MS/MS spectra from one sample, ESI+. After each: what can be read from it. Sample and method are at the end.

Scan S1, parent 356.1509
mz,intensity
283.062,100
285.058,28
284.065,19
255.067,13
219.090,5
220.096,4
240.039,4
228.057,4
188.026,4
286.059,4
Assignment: Assigned ions: 283.062 C16H12ClN2O+, 255.067 C15H12ClN2+, 219.090 C15H11N2+. C20H22ClN3O, seen as [M+H]+; assigned to amodiaquine, CCN(CC)Cc1cc(Nc2ccnc3cc(Cl)ccc23)ccc1O. Observed at 179 s.
Possible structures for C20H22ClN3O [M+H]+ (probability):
- amodiaquine, CCN(CC)Cc1cc(Nc2ccnc3cc(Cl)ccc23)ccc1O 0.98
- other 0.02

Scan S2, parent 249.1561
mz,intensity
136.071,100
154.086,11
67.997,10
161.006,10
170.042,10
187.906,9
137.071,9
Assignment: Main product ions: 154.086 C8H12NO2+, 137.071 C7H9N2O+, 136.071 C6H11NNaO+. The ion is C12H22N2NaO2+. Observed at 157 s.

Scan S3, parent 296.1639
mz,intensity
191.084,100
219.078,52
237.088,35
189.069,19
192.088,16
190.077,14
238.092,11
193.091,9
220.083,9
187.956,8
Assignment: Main product ions: 219.078 C16H11O+, 191.084 C15H11+. The ion is C19H22NO2+. Class: Aporphines. Observed at 204 s.

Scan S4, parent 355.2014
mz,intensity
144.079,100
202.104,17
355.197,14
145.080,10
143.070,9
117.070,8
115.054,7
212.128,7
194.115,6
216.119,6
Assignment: Main product ions: 212.128 C11H18NO3+, 194.115 C11H16NO2+, 144.079 C10H10N+, 143.070 C7H11O3+, 117.070 C9H9+, 115.054 C9H7+. The ion is C21H27N2O3+. Class: Indoles and derivatives. Observed at 205 s.

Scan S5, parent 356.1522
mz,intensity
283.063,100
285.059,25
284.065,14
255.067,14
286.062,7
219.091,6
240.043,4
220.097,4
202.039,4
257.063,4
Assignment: C20H22ClN3O, seen as [M+H]+; assigned to amodiaquine, CCN(CC)Cc1cc(Nc2ccnc3cc(Cl)ccc23)ccc1O. Observed at 180 s.
Possible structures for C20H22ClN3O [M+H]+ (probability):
- amodiaquine, CCN(CC)Cc1cc(Nc2ccnc3cc(Cl)ccc23)ccc1O 0.98
- other 0.02

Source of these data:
MS platform: maXis
Sample: dose: 10 µM; extract: methanol; run type: standard
Data set: NIH Pharmacologically Active Library
